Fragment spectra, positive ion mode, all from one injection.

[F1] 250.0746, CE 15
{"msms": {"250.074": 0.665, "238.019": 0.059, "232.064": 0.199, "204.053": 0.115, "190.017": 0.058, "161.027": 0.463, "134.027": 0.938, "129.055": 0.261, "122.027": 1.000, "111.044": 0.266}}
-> Ion formula C9H16NO5S+; adduct and structure open. Class: Carboxylic acids and derivatives.
Fragment ions: 250.074 = precursor | 232.064 = C9H14NO4S+ (H2O lost) | 190.017 = C6H8NO4S+ (C3H8O lost) | 161.027 = C6H9O3S+ (C3H7NO2 lost) | 134.027 = C4H8NO2S+ | 129.055 = C6H9O3+ | 122.027 = C3H8NO2S+ | 111.044 = C6H7O2+

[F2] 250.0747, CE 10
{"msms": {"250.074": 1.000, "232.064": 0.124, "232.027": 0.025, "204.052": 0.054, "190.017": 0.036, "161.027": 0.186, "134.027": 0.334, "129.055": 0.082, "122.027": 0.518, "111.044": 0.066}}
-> Ion formula C9H16NO5S+; adduct and structure open. Class: Carboxylic acids and derivatives.
Fragment ions: 250.074 = precursor | 232.064 = C9H14NO4S+ (H2O lost) | 190.017 = C6H8NO4S+ (C3H8O lost) | 161.027 = C6H9O3S+ (C3H7NO2 lost) | 134.027 = C4H8NO2S+ | 129.055 = C6H9O3+ | 122.027 = C3H8NO2S+ | 111.044 = C6H7O2+

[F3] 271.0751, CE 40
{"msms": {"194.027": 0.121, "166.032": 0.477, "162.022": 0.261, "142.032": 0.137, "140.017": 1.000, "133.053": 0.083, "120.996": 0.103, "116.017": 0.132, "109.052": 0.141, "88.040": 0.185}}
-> Ion C11H15N2O4S+, likely [M+H]+ of C11H14N2O4S; structure open. Class: Carboxylic acids and derivatives.
Structure candidates for C11H14N2O4S [M+H]+, most likely first: CC(=O)NC(CSc1cc(O)ccc1N)C(=O)O (in silico), p=0.06 | CC(=O)NC(CSc1cc(N)ccc1O)C(=O)O (in silico), p=0.05 | 3-(Cystein-S-yl)paracetamol, CC(=O)Nc1ccc(O)c(SCC(N)C(=O)O)c1, p=0.03 | something else, p=0.86
Fragment ions: 194.027 = C9H8NO2S+ (C2H7NO2 lost) | 166.032 = C8H8NOS+ | 162.022 = C5H8NO3S+ | 142.032 = C6H8NOS+ | 140.017 = C6H6NOS+ | 120.996 = C3H5O3S+ | 116.017 = C4H6NOS+ | 109.052 = C6H7NO+• | 88.040 = C3H6NO2+

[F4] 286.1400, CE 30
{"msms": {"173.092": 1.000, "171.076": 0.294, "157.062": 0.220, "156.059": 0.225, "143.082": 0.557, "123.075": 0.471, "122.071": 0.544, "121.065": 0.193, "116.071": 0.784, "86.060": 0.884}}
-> Ion C12H20N3O5+, likely [M+H]+ of C12H19N3O5; structure open. Class: Carboxylic acids and derivatives.
Structure candidates for C12H19N3O5 [M+H]+, most likely first: O=C(NCC(=O)N1CCCC1C(=O)O)C1CC(O)CN1 (in silico), p=0.23 | something else, p=0.77
Fragment ions: 173.092 = C7H13N2O3+ | 171.076 = C7H11N2O3+ | 143.082 = C6H11N2O2+ | 122.071 = C6H8N3+ | 121.065 = C8H9O+ | 116.071 = C5H10NO2+ | 86.060 = C4H8NO+

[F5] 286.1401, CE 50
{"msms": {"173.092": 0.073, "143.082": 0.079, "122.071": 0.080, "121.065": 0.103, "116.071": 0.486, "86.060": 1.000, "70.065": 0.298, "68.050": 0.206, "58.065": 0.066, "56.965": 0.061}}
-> Ion C12H20N3O5+, likely [M+H]+ of C12H19N3O5; structure open. Class: Carboxylic acids and derivatives.
Structure candidates for C12H19N3O5 [M+H]+, most likely first: O=C(NCC(=O)N1CCCC1C(=O)O)C1CC(O)CN1 (in silico), p=0.21 | NCC(=O)N1CC(O)CC1C(=O)N1CCCC1C(=O)O, p=0.04 | something else, p=0.75
Fragment ions: 173.092 = C7H13N2O3+ | 143.082 = C6H11N2O2+ | 122.071 = C6H8N3+ | 121.065 = C8H9O+ | 116.071 = C5H10NO2+ | 86.060 = C4H8NO+ | 70.065 = C4H8N+ | 68.050 = C4H6N+ | 58.065 = C3H8N+

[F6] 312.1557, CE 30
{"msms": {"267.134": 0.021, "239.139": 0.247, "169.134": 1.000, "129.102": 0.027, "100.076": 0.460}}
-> Ion formula C14H22N3O5+; adduct and structure open.
Fragment ions: 239.139 = C12H19N2O3+ (C2H3NO2 lost) | 169.134 = C9H17N2O+ | 100.076 = C5H10NO+

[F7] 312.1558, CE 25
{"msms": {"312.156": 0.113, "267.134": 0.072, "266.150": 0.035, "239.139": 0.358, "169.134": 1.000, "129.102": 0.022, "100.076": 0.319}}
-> Ion formula C14H22N3O5+; adduct and structure open.
Fragment ions: 312.156 = precursor | 267.134 = C13H19N2O4+ (CH3NO lost) | 239.139 = C12H19N2O3+ (C2H3NO2 lost) | 169.134 = C9H17N2O+ | 100.076 = C5H10NO+

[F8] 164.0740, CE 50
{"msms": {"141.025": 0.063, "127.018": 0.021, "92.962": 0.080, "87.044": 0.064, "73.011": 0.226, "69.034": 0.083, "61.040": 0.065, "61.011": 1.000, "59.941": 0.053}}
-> Ion formula C6H14NO2S+; adduct and structure open.
Fragment ions: 87.044 = C4H7O2+ (C2H7NS lost) | 73.011 = C3H5S+ (C3H9NO2 lost) | 69.034 = C4H5O+ (C2H9NOS lost) | 61.011 = C2H5S+

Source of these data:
Species named by the depositors: Homo sapiens
Data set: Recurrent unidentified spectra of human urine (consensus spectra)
